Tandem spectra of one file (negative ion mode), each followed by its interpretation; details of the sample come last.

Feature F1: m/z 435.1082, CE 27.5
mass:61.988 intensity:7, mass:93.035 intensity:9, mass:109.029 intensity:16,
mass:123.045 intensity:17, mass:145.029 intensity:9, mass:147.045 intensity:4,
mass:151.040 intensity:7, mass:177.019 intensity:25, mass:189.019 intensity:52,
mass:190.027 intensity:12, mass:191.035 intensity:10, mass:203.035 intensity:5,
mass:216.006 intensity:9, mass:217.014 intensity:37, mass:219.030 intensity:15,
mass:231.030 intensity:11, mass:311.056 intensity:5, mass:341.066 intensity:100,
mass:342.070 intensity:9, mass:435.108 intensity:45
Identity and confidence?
C24H19O8-; most likely C24H20O8 as [M-H]-. No structure assigned. Class: Flavonoids.
Candidates for C24H20O8 [M-H]-, with the chance of each: O=C1CC(c2ccc(O)cc2)c2c(O)cc3c(c2O1)CC(O)C(c1ccc(O)c(O)c1)O3 (in silico) (0.09) | O=C1CC(c2ccc(O)cc2)c2c(cc(O)c3c2OC(c2ccc(O)c(O)c2)C(O)C3)O1 (0.08) | not listed (0.83)
Annotated peaks: 435.108: precursor | 341.066: C18H13O7- loss of C6H6O | 311.056: C17H11O6- | 231.030: C12H7O5- | 219.030: C11H7O5- | 203.035: C11H7O4- | 191.035: C10H7O4- | 190.027: C10H6O4-• | 177.019: C9H5O4- | 151.040: C8H7O3- | 147.045: C9H7O2- | 145.029: C9H5O2- | 123.045: C7H7O2- | 109.029: C6H5O2- | 93.035: C6H5O-

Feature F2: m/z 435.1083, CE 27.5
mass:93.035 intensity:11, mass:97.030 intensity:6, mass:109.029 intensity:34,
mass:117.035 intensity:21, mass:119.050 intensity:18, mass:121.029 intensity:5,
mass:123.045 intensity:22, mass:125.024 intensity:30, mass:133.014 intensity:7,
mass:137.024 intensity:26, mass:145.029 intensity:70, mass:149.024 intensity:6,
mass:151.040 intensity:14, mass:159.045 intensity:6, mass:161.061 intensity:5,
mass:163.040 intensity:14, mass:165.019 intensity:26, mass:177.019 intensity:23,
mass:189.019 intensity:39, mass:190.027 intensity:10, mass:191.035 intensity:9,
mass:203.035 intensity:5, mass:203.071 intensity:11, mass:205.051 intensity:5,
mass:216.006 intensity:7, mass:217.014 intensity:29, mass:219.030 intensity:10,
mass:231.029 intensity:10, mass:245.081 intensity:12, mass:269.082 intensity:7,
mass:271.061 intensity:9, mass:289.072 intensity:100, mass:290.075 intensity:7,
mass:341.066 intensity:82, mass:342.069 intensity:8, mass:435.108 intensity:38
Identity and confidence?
C24H19O8-; most likely C24H20O8 as [M-H]-. No structure assigned. Class: Flavonoids.
Annotated peaks: 435.108: precursor | 341.066: C18H13O7- loss of C6H6O | 289.072: C15H13O6- | 271.061: C15H11O5- | 269.082: C16H13O4- | 231.029: C12H7O5- | 219.030: C11H7O5- | 205.051: C11H9O4- | 203.071: C12H11O3- | 203.035: C11H7O4- | 191.035: C10H7O4- | 177.019: C9H5O4- | 165.019: C8H5O4- | 163.040: C9H7O3- | 161.061: C10H9O2- | 159.045: C10H7O2- | 151.040: C8H7O3- | 149.024: C8H5O3- | 145.029: C9H5O2- | 137.024: C7H5O3- | 133.014: C4H5O5- | 125.024: C6H5O3- | 123.045: C7H7O2- | 121.029: C7H5O2- | 119.050: C8H7O- | 117.035: C8H5O- | 109.029: C6H5O2- | 97.030: C5H5O2- | 93.035: C6H5O-

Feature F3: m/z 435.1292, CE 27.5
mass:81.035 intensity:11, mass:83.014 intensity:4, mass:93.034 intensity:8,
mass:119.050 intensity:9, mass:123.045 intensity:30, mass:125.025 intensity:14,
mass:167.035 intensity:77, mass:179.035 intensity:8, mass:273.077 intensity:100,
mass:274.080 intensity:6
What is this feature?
C21H24O10, seen as [M-H]-. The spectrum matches Phloridzin, O=C(CCc1ccc(O)cc1)c1c(O)cc(O)cc1OC1OC(CO)C(O)C(O)C1O (MSI level 2). No standard was run, so an isomer is possible.
Annotated peaks: 273.077: C15H13O5- | 179.035: C9H7O4- | 167.035: C8H7O4- | 125.025: C6H5O3- | 123.045: C7H7O2- | 119.050: C8H7O- | 93.034: C6H5O- | 83.014: C4H3O2- | 81.035: C5H5O-

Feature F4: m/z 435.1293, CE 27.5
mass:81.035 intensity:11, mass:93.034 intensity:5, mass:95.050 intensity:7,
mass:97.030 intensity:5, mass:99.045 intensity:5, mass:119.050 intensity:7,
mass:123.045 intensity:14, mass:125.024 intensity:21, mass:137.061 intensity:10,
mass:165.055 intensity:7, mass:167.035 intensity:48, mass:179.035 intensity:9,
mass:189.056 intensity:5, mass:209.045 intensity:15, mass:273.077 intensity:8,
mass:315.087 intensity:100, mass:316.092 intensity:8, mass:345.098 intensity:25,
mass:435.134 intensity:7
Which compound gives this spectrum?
Level 2: Nothofagin | C21H24O10 | [M-H]- | O=C(CCc1ccc(O)cc1)c1c(O)cc(O)c(C2OC(CO)C(O)C(O)C2O)c1O. Class: Linear 1,3-diarylpropanoids.
Annotated peaks: 435.134: precursor | 345.098: C18H17O7- loss of C3H6O3 | 315.087: C17H15O6- | 273.077: C15H13O5- (*c1c(O)cc(O)c(C(=O)CCc2ccc(O)cc2)c1O) | 209.045: C10H9O5- | 189.056: C11H9O3- | 179.035: C9H7O4- | 167.035: C8H7O4- | 165.055: C9H9O3- | 137.061: C8H9O2- | 125.024: C6H5O3- | 123.045: C7H7O2- | 119.050: C8H7O- (*CCc1ccc(O)cc1) | 99.045: C5H7O2- | 97.030: C5H5O2- | 95.050: C6H7O- | 93.034: C6H5O- (*c1ccc(O)cc1) | 81.035: C5H5O-

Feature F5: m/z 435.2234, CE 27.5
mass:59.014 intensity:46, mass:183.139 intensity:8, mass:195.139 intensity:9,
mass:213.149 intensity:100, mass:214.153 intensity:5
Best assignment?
Ion formula C20H35O10-; adduct and structure open. Class: Fatty Acyls.
Annotated peaks: 213.149: C12H21O3- | 195.139: C12H19O2- | 183.139: C11H19O2- | 59.014: C2H3O2-

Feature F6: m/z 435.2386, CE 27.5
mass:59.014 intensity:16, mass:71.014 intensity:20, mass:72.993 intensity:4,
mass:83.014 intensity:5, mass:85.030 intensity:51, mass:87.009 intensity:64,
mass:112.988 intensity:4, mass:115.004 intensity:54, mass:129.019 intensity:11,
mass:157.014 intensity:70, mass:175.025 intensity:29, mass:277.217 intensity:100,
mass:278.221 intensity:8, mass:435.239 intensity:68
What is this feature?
Ion formula C24H35O7-; adduct and structure open.
Annotated peaks: 435.239: precursor | 277.217: C18H29O2- | 175.025: C6H7O6- | 157.014: C6H5O5- | 129.019: C5H5O4- | 115.004: C4H3O4- | 112.988: C4HO4- | 87.009: C3H3O3- | 85.030: C4H5O2- | 83.014: C4H3O2- | 72.993: C2HO3- | 71.014: C3H3O2- | 59.014: C2H3O2-

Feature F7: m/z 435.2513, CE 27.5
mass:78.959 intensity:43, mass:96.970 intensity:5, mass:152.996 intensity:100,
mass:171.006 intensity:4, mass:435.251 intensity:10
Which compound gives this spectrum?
LPA 18:1, C21H41O7P, [M-H]- (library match). (lysophosphatidic acid). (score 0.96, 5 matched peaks).
Annotated peaks: 435.251: precursor | 171.006: C3H8O6P- | 152.996: C3H6O5P- | 96.970: H2O4P- | 78.959: O3P-

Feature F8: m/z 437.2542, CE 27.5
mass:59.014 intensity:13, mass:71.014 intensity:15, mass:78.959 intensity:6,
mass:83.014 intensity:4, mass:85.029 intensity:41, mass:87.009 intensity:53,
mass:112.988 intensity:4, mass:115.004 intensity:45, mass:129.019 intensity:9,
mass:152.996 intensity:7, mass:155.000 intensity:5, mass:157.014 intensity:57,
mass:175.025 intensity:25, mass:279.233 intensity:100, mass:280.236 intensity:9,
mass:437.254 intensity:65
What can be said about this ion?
Ion formula C24H37O7-; adduct and structure open. Class: Fatty Acyls.
Annotated peaks: 437.254: precursor | 279.233: C18H31O2- | 175.025: C6H7O6- | 157.014: C6H5O5- | 129.019: C5H5O4- | 115.004: C4H3O4- | 112.988: C4HO4- | 87.009: C3H3O3- | 85.029: C4H5O2- | 83.014: C4H3O2- | 71.014: C3H3O2- | 59.014: C2H3O2-

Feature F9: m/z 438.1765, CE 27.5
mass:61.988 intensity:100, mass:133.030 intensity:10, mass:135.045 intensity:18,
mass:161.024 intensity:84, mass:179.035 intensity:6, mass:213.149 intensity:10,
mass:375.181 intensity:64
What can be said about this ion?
No annotation.

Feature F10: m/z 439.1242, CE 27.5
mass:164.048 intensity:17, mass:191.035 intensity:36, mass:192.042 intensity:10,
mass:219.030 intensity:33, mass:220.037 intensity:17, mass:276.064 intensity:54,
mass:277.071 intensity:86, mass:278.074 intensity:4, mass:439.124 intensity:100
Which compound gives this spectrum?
C20H23O11-; most likely C20H24O11 as [M-H]-. No structure assigned.
Annotated peaks: 439.124: precursor | 277.071: C14H13O6- | 276.064: C14H12O6-• | 220.037: C11H8O5-• | 219.030: C11H7O5- | 192.042: C10H8O4-• | 191.035: C10H7O4- | 164.048: C9H8O3-•

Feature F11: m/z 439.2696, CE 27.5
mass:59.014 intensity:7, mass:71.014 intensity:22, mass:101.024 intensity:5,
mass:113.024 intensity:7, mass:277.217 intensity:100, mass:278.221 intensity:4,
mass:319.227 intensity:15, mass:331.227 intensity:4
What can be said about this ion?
C24H39O7-; most likely C24H40O7 as [M-H]-. No structure assigned.
Annotated peaks: 277.217: C18H29O2- | 113.024: C5H5O3- | 101.024: C4H5O3- | 71.014: C3H3O2- | 59.014: C2H3O2-

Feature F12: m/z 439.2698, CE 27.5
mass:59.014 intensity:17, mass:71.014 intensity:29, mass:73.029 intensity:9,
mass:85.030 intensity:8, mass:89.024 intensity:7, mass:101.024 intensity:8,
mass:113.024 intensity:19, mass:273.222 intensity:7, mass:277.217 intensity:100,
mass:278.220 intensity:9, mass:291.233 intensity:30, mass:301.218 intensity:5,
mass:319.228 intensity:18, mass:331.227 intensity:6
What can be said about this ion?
C24H39O7-; most likely C24H40O7 as [M-H]-. No structure assigned.
Annotated peaks: 331.227: C21H31O3- | 319.228: C20H31O3- | 301.218: C20H29O2- | 291.233: C19H31O2- | 277.217: C18H29O2- | 273.222: C19H29O- | 113.024: C5H5O3- | 101.024: C4H5O3- | 89.024: C3H5O3- | 85.030: C4H5O2- | 73.029: C3H5O2- | 71.014: C3H3O2- | 59.014: C2H3O2-

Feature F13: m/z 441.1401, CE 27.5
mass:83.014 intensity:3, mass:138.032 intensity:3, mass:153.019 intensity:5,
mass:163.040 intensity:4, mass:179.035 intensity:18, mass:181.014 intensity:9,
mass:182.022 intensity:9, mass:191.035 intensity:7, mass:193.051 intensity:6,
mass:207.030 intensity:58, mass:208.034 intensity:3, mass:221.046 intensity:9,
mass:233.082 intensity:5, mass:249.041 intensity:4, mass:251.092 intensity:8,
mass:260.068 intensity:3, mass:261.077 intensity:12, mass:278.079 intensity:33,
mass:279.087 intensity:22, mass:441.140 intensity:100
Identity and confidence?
C20H25O11-; most likely C20H26O11 as [M-H]-. No structure assigned.
Annotated peaks: 441.140: precursor | 279.087: C14H15O6- | 278.079: C14H14O6-• | 261.077: C14H13O5- | 249.041: C12H9O6- | 233.082: C13H13O4- | 221.046: C11H9O5- | 207.030: C10H7O5- | 193.051: C10H9O4- | 191.035: C10H7O4- | 182.022: C8H6O5-• | 181.014: C8H5O5- | 179.035: C9H7O4- | 163.040: C9H7O3- | 153.019: C7H5O4- | 83.014: C4H3O2-

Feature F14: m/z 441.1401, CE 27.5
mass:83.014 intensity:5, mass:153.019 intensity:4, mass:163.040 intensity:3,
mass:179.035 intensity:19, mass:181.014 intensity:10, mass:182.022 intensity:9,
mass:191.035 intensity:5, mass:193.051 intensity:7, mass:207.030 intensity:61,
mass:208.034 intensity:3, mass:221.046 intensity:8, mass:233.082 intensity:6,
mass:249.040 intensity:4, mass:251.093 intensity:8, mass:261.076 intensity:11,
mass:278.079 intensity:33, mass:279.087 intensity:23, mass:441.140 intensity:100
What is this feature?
C20H25O11-; most likely C20H26O11 as [M-H]-. No structure assigned.
Annotated peaks: 441.140: precursor | 279.087: C14H15O6- | 278.079: C14H14O6-• | 261.076: C14H13O5- | 251.093: C13H15O5- | 249.040: C12H9O6- | 233.082: C13H13O4- | 221.046: C11H9O5- | 207.030: C10H7O5- | 193.051: C10H9O4- | 191.035: C10H7O4- | 182.022: C8H6O5-• | 181.014: C8H5O5- | 179.035: C9H7O4- | 163.040: C9H7O3- | 153.019: C7H5O4- | 83.014: C4H3O2-

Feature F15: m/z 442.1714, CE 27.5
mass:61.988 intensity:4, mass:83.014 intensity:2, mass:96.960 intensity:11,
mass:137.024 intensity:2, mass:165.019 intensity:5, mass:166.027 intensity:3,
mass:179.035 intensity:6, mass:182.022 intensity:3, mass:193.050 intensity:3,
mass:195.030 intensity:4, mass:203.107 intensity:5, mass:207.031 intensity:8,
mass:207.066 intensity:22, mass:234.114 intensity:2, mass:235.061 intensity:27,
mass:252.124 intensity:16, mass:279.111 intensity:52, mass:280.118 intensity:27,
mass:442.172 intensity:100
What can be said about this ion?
C20H28NO10- fits the precursor and fragments; [M-H]- of C20H29NO10. Structure not assigned.
Annotated peaks: 442.172: precursor | 280.118: C14H18NO5- | 279.111: C14H17NO5-• | 252.124: C13H18NO4- | 235.061: C12H11O5- | 234.114: C13H16NO3- | 207.066: C11H11O4- | 207.031: C10H7O5- | 203.107: C13H15O2- | 195.030: C9H7O5- | 193.050: C10H9O4- | 179.035: C9H7O4- | 165.019: C8H5O4- | 137.024: C7H5O3- | 83.014: C4H3O2-

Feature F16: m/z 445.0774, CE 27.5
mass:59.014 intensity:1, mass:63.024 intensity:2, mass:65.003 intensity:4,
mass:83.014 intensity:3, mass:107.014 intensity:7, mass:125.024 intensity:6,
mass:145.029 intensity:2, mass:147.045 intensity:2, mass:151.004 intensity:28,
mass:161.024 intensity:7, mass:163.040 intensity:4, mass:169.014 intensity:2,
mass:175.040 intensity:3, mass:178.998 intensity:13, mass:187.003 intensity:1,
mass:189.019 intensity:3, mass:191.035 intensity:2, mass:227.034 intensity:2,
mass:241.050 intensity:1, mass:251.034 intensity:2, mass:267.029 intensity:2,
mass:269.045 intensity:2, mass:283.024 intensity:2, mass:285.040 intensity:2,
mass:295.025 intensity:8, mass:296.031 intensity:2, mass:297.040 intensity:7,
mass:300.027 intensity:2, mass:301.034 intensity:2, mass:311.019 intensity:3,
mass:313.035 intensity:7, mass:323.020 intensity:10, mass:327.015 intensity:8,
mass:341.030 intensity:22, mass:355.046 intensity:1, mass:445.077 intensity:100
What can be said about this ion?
C21H17O11-; most likely C21H18O11 as [M-H]-. No structure assigned.
Annotated peaks: 445.077: precursor | 355.046: C18H11O8- loss of C3H6O3 | 341.030: C17H9O8- | 313.035: C16H9O7- | 297.040: C16H9O6- | 285.040: C15H9O6- | 269.045: C15H9O5- | 241.050: C14H9O4- | 191.035: C10H7O4- | 175.040: C10H7O3- | 169.014: C7H5O5- | 163.040: C9H7O3- | 161.024: C9H5O3- | 147.045: C9H7O2- | 145.029: C9H5O2- | 125.024: C6H5O3- | 83.014: C4H3O2- | 65.003: C4HO- | 63.024: C5H3- | 59.014: C2H3O2-

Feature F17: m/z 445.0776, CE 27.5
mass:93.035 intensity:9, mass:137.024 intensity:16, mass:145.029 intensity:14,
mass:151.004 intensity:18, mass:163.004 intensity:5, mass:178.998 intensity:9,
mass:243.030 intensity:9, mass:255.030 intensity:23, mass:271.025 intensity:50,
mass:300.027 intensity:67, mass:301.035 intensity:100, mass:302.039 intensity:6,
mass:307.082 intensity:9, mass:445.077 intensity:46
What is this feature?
C21H17O11-; most likely C21H18O11 as [M-H]-. No structure assigned. Class: Flavonoids.
Annotated peaks: 445.077: precursor | 301.035: C15H9O7- | 300.027: C15H8O7-• | 243.030: C13H7O5- | 145.029: C9H5O2- | 137.024: C7H5O3- | 93.035: C6H5O-

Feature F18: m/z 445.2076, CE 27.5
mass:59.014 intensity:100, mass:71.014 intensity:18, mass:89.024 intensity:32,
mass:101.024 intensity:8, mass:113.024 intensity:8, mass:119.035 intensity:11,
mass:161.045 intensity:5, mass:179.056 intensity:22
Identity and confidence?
C21H33O10-; most likely C21H34O10 as [M-H]-. No structure assigned.
Candidates, with the chance of each: CC(C=CC1(O)C(C)(C)CC(OC2OC(CO)C(O)C(O)C2O)CC1(C)O)=CC(=O)O as [M-H]- (0.05) | CC(=O)C=CC=C1C(C)(C)CC(OC2OC(CO)C(O)C(O)C2O)CC1(C)O as [M+HCOO]- (0.04) | CC(=CCC(COC1OC(CO)C(O)C(O)C1O)C(C)C(=O)O)CC1CC(C)C(=O)O1 as [M-H]- (0.03) | not listed (0.88)
Annotated peaks: 179.056: C6H11O6- | 161.045: C6H9O5- | 119.035: C4H7O4- | 113.024: C5H5O3- | 101.024: C4H5O3- | 89.024: C3H5O3- | 71.014: C3H3O2- | 59.014: C2H3O2-

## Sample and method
Organism listed for the study: Pleuropterus multiflorus
Acquired on: Q Exactive
Dataset: Reference metabolome of Pleuropterus multiflorus, several tissues, redundant spectra removed
